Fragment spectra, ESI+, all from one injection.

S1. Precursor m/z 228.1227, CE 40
63.0770 = 11 | 69.0336 = 18 C4H5O+ | 95.0858 = 22 C7H11+ | 109.1014 = 22 C8H13+ | 112.0759 = 13 C6H10NO+
149.0599 = 19 C9H9O2+ (C2H9NO2 lost) | 164.1065 = 13 C10H14NO+ (CH2O2 + H2O lost) | 182.1174 = 29 C10H16NO2+ (CH2O2 lost) | 208.8684 = 12 | 210.1120 = 100 C11H16NO3+ (H2O lost)
228.1233 = 83 C11H18NO4+ (precursor)
-> Composition C11H18NO4+; not identified further. It comes off at 0.2 min.

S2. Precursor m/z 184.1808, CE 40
50.9915 = 12 | 52.9874 = 13 | 59.0603 = 20 C2H7N2+ | 70.0649 = 19 C4H8N+ | 72.0806 = 58 C4H10N+
96.0802 = 45 C6H10N+ (C4H12N2 lost) | 98.0962 = 54 C6H12N+ (C4H10N2 lost) | 113.1072 = 67 C6H13N2+ (C4H9N lost) | 126.1273 = 15 C8H16N+ (C2H6N2 lost) | 139.1226 = 25 C8H15N2+ (C2H7N lost)
141.1376 = 17 C8H17N2+ (C2H5N lost) | 184.1810 = 100 C10H22N3+ (precursor)
-> Composition C10H22N3+; not identified further. It comes off at 0.2 min.
Possible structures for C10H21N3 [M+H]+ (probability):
N'-(3,4,5,6-tetrahydro-2H-azepin-7-yl)butane-1,4-diamine, NCCCCNC1=NCCCCC1, p=0.11
other, p=0.89

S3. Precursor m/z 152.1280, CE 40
58.9995 = 4 | 59.0492 = 100 C3H7O+ (C3H11NO2 lost) | 73.0647 = 12 C4H9O+ (C2H9NO2 lost) | 117.0907 = 15 C6H13O2+ (H2O + NH3 lost) | 135.1012 = 5 C6H15O3+ (NH3 lost)
-> Likely formula C6H14O3 ([M+NH4]+, ion C6H18NO3+). It comes off at 0.2 min.

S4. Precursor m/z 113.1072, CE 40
53.0386 = 3 | 56.0497 = 3 | 58.0652 = 4 | 70.0651 = 73 C4H8N+ (C2H5N lost) | 79.0541 = 5
81.0575 = 4 | 94.0648 = 2 | 96.0807 = 100 C6H10N+ (NH3 lost) | 111.0919 = 2 | 113.1072 = 64 C6H13N2+ (precursor)
-> Composition C6H13N2+; not identified further. It comes off at 0.2 min.

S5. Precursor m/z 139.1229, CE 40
70.0650 = 2 C4H8N+ (C4H7N lost) | 81.0695 = 1 C6H9+ (C2H6N2 lost) | 84.0807 = 1 C5H10N+ (C3H5N lost) | 88.1152 = 1 | 96.0807 = 1 C6H10N+ (C2H5N lost)
97.0759 = 1 C5H9N2+ (C3H6 lost) | 98.0963 = 7 C6H12N+ (C2H3N lost) | 111.0917 = 7 C6H11N2+ (C2H4 lost) | 121.0395 = 1 | 122.0960 = 1 C8H12N+ (NH3 lost)
139.1228 = 100 C8H15N2+ (precursor)
-> Composition C8H15N2+; not identified further. It comes off at 0.2 min.

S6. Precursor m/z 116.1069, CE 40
55.0543 = 6 C4H7+ (C2H7NO lost) | 56.0497 = 4 C3H6N+ (C3H8O lost) | 70.0648 = 13 C4H8N+ (C2H6O lost) | 71.0854 = 6 C5H11+ (CH3NO lost) | 72.0807 = 34 C4H10N+ (C2H4O lost)
74.9275 = 5 | 79.0542 = 3 | 81.0698 = 9 C6H9+ (H2O + NH3 lost) | 88.0751 = 2 | 98.0963 = 100 C6H12N+ (H2O lost)
116.1069 = 67 C6H14NO+ (precursor)
-> Composition C6H14NO+; not identified further. It comes off at 0.2 min.

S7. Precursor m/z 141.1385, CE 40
70.0650 = 100 C4H8N+ (C4H9N lost) | 72.0806 = 48 C4H10N+ (C4H7N lost) | 95.0855 = 12 C7H11+ (CH6N2 lost) | 96.0807 = 32 C6H10N+ (C2H7N lost) | 97.0759 = 63 C5H9N2+ (C3H8 lost)
98.0964 = 58 C6H12N+ (C2H5N lost) | 111.0918 = 4 C6H11N2+ (C2H6 lost) | 112.0995 = 28 | 117.9695 = 8 | 123.0803 = 6
124.1120 = 25 C8H14N+ (NH3 lost) | 141.1386 = 80 C8H17N2+ (precursor)
-> Composition C8H17N2+; not identified further. It comes off at 0.2 min.

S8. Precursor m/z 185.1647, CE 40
70.0651 = 10 C4H8N+ | 72.0806 = 13 C4H10N+ | 96.0807 = 6 C6H10N+ (C4H11NO lost) | 97.0759 = 17 C5H9N2+ (C5H12O lost) | 98.0960 = 6 C6H12N+ (C4H9NO lost)
107.0850 = 3 | 112.0994 = 16 | 114.0912 = 11 C6H12NO+ (C4H9N lost) | 124.1121 = 3 | 125.1068 = 7 C7H13N2+ (C3H8O lost)
140.1303 = 2 | 141.1385 = 100 C8H17N2+ (C2H4O lost) | 142.1226 = 3 | 168.1387 = 2 | 185.1652 = 23 C10H21N2O+ (precursor)
-> Composition C10H21N2O+; not identified further. It comes off at 0.2 min.

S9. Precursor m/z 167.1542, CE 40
70.0651 = 2 C4H8N+ (C6H11N lost) | 81.0698 = 2 C6H9+ (C4H10N2 lost) | 93.0700 = 2 C7H9+ (C3H10N2 lost) | 96.0806 = 2 C6H10N+ (C4H9N lost) | 98.0963 = 2 C6H12N+ (C4H7N lost)
107.0853 = 3 C8H11+ (C2H8N2 lost) | 109.0645 = 2 | 111.0912 = 2 C6H11N2+ (C4H8 lost) | 121.1006 = 2 C9H13+ (CH6N2 lost) | 122.0962 = 6 C8H12N+ (C2H7N lost)
123.0915 = 6 C7H11N2+ (C3H8 lost) | 124.0870 = 5 | 124.0996 = 2 | 124.1119 = 4 C8H14N+ (C2H5N lost) | 125.1071 = 33 C7H13N2+ (C3H6 lost)
126.1275 = 3 C8H16N+ (C2H3N lost) | 137.1072 = 1 C8H13N2+ (C2H6 lost) | 138.1151 = 6 | 139.1226 = 9 C8H15N2+ (C2H4 lost) | 149.0227 = 2
152.1304 = 4 | 167.1541 = 100 C10H19N2+ (precursor)
-> Composition C10H19N2+; not identified further. It comes off at 0.2 min.

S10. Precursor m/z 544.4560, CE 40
57.0701 = 37 C4H9+ | 71.0855 = 17 C5H11+ | 127.1117 = 22 C8H15O+ | 133.9452 = 16 | 137.1330 = 14 C10H17+
145.0837 = 13 | 355.2845 = 100 C21H39O4+ | 383.3157 = 58 C23H43O4+ | 540.3043 = 15
-> Likely formula C31H58O6 ([M+NH4]+, ion C31H62NO6+). It comes off at 0.2 min.

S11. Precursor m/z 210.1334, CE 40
57.0336 = 5 C3H5O+ | 70.0650 = 20 C4H8N+ | 72.0806 = 3 | 88.0755 = 41 C4H10NO+ | 98.0962 = 4
106.0861 = 100 C4H12NO2+ | 111.0914 = 3 | 118.0859 = 19 C5H12NO2+ (C3H8O3 lost) | 123.0108 = 4 | 125.1075 = 2
139.1226 = 29 | 167.1538 = 7 | 182.1167 = 4 | 192.1225 = 6 C8H18NO4+ (H2O lost) | 210.1333 = 83 C8H20NO5+ (precursor)
-> Composition C8H20NO5+; not identified further. Likely class: Organonitrogen compounds. It comes off at 0.2 min.

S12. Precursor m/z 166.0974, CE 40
73.0647 = 7 C4H9O+ (C4H3N3 lost) | 83.0604 = 3 | 84.0443 = 3 | 123.0790 = 3 | 123.0913 = 2
124.0868 = 100 C6H10N3+ (C2H2O lost) | 125.0707 = 7 C6H9N2O+ (C2H3N lost) | 149.0710 = 5 C8H9N2O+ (NH3 lost) | 166.0975 = 38 C8H12N3O+ (precursor)
-> Composition C8H12N3O+; not identified further. It comes off at 0.2 min.

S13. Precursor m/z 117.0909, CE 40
59.0492 = 100 C3H7O+ (C3H6O lost) | 73.0840 = 17 | 75.9353 = 25 | 99.0998 = 58
-> Composition C6H13O2+; not identified further. It comes off at 0.2 min.

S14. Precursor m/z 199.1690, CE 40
55.0544 = 11 C4H7+ | 57.0699 = 4 C4H9+ | 69.0698 = 100 C5H9+ | 71.0491 = 3 | 74.0962 = 3
75.9353 = 7 | 78.1070 = 3 | 83.0854 = 8 C6H11+ | 111.0437 = 4 | 111.1167 = 75 C8H15+ (C4H8O2 lost)
116.9618 = 18 | 134.9725 = 13 | 158.1538 = 8
-> Composition C12H23O2+; not identified further. It comes off at 0.2 min.

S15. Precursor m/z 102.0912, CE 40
56.0496 = 4 C3H6N+ (C2H6O lost) | 58.0652 = 5 C3H8N+ (C2H4O lost) | 60.0444 = 4 C2H6NO+ (C3H6 lost) | 60.0640 = 2 | 60.0808 = 5 C3H10N+ (C2H2O lost)
74.0599 = 27 C3H8NO+ (C2H4 lost) | 74.0962 = 6 C4H12N+ (CO lost) | 102.0911 = 100 C5H12NO+ (precursor)
-> Composition C5H12NO+; not identified further. It comes off at 0.3 min.

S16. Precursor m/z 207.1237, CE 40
66.0338 = 5 C4H4N+ | 73.0646 = 6 C4H9O+ | 83.0602 = 32 C4H7N2+ | 84.0442 = 3 | 115.9642 = 6
124.0868 = 28 C6H10N3+ (C4H5NO lost) | 132.8409 = 2 | 137.0959 = 6 | 148.0867 = 35 C8H10N3+ (C2H5NO lost) | 165.1132 = 100 C8H13N4+ (C2H2O lost)
166.0972 = 20 C8H12N3O+ (C2H3N lost) | 189.1642 = 2 | 207.1239 = 38 C10H15N4O+ (precursor)
-> Composition C10H15N4O+; not identified further. It comes off at 0.3 min.

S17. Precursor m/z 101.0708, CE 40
50.9958 = 4 | 55.0544 = 19 | 59.0605 = 100 C2H7N2+ (C2H2O lost) | 60.0443 = 5 C2H6NO+ (C2H3N lost) | 83.0489 = 12
101.0712 = 11 C4H9N2O+ (precursor)
-> Likely formula C4H8N2O ([M+H]+, ion C4H9N2O+). It comes off at 0.3 min.

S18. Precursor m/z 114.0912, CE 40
55.0544 = 18 C4H7+ (C2H5NO lost) | 56.0580 = 2 | 57.0336 = 3 | 69.0698 = 18 C5H9+ (CH3NO lost) | 70.0732 = 5
72.0807 = 100 C4H10N+ (C2H2O lost) | 73.0647 = 4 | 73.0838 = 3 | 80.0574 = 7 | 97.0649 = 5 C6H9O+ (NH3 lost)
97.0840 = 7 | 98.0964 = 7
-> Composition C6H12NO+; not identified further. It comes off at 0.3 min.

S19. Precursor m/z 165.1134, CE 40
59.0606 = 9 C2H7N2+ | 66.0336 = 5 C4H4N+ (C4H9N3 lost) | 83.0602 = 78 C4H7N2+ (C4H6N2 lost) | 91.0538 = 4 | 97.0888 = 5
107.0608 = 7 C6H7N2+ (C2H6N2 lost) | 109.1006 = 5 | 119.0849 = 5 | 124.0869 = 30 C6H10N3+ (C2H3N lost) | 137.0956 = 6
148.0867 = 50 C8H10N3+ (NH3 lost) | 165.1136 = 100 C8H13N4+ (precursor)
-> Composition C8H13N4+; not identified further. It comes off at 0.3 min.

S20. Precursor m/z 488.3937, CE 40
57.0700 = 81 C4H9+ | 127.1117 = 25 C8H15O+ | 155.0137 = 11 | 327.2516 = 100 C19H35O4+
-> Best ion formula, uncertain: C27H54NO6+. It comes off at 0.3 min.

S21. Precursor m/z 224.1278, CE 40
58.0652 = 8 C3H8N+ | 60.0809 = 5 C3H10N+ | 79.0539 = 15 C6H7+ | 88.9688 = 3 | 91.0540 = 10 C7H7+
93.0698 = 47 C7H9+ | 95.0490 = 5 C6H7O+ | 95.8571 = 3 | 98.0599 = 3 C5H8NO+ | 115.1054 = 3
119.0493 = 6 C8H7O+ | 121.0650 = 18 C8H9O+ | 149.0233 = 12 | 150.0268 = 24 | 165.0547 = 33 C9H9O3+ (C3H9N lost)
178.0573 = 6 | 224.1275 = 100 C12H18NO3+ (precursor)
-> Composition C12H18NO3+; not identified further. It comes off at 0.3 min.
Possible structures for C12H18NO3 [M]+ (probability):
tyrosine betaine, C[N+](C)(C)C(Cc1ccc(O)cc1)C(=O)O, p=0.10
C[N+](C)(C)CC(OC(=O)O)c1ccccc1 (in silico), p=0.05
other, p=0.85

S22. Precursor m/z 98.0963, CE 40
55.0544 = 9 C4H7+ (C2H5N lost) | 70.0650 = 13 C4H8N+ (C2H4 lost) | 79.0541 = 9 | 81.0445 = 9 | 81.0697 = 15 C6H9+ (NH3 lost)
98.0963 = 100 C6H12N+ (precursor)
-> Composition C6H12N+; not identified further. It comes off at 0.3 min.

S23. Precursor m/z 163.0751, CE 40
55.0544 = 7 C4H7+ | 57.0699 = 16 | 77.0390 = 4 | 79.0541 = 5 C6H7+ (C4H4O2 lost) | 89.0594 = 18
91.0544 = 4 C7H7+ (C3H4O2 lost) | 95.0489 = 8 C6H7O+ (C4H4O lost) | 105.0333 = 100 C7H5O+ (C3H6O lost) | 107.0701 = 4 | 107.0853 = 8 C8H11+ (C2O2 lost)
117.0695 = 6 C9H9+ (CH2O2 lost) | 133.0281 = 5 C8H5O2+ (C2H6 lost) | 135.0434 = 9 C8H7O2+ (C2H4 lost) | 145.0645 = 11 C10H9O+ (H2O lost) | 163.0747 = 37 C10H11O2+ (precursor)
-> Composition C10H11O2+; not identified further. It comes off at 0.3 min.
Possible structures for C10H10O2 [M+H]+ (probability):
Benzoylacetone, CC(=O)CC(=O)c1ccccc1, p=0.18
other, p=0.82

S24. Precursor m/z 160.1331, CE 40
61.9315 = 13 | 71.9001 = 13 | 72.0806 = 55 C4H10N+ (C4H8O2 lost) | 87.0678 = 47 | 98.0965 = 27 C6H12N+ (C2H6O2 lost)
100.1120 = 28 C6H14N+ (C2H4O2 lost) | 114.0910 = 22 C6H12NO+ (C2H6O lost) | 116.1068 = 100 C6H14NO+ (C2H4O lost) | 142.0851 = 17 | 142.1226 = 51 C8H16NO+ (H2O lost)
145.1005 = 20 | 160.1325 = 51 C8H18NO2+ (precursor)
-> Composition C8H18NO2+; not identified further. It comes off at 0.3 min.

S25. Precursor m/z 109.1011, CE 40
67.0541 = 62 C5H7+ (C3H6 lost) | 79.0541 = 12 C6H7+ (C2H6 lost) | 81.0698 = 32 C6H9+ (C2H4 lost) | 91.0542 = 10 | 109.1009 = 100 C8H13+ (precursor)
-> Composition C8H13+; not identified further. It comes off at 0.4 min.

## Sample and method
MS platform: Thermo Q Exactive HF-X Orbitrap
Study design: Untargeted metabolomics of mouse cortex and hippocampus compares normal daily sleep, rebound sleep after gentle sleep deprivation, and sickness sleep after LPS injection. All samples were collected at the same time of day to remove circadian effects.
Run type: pooled QC
Method: data-dependent MS/MS, positive mode
Sample: material: Brain; chromatography: HILIC; SeQuant ZIC- pHILIC (150 x 2.1mm,5um)
Title: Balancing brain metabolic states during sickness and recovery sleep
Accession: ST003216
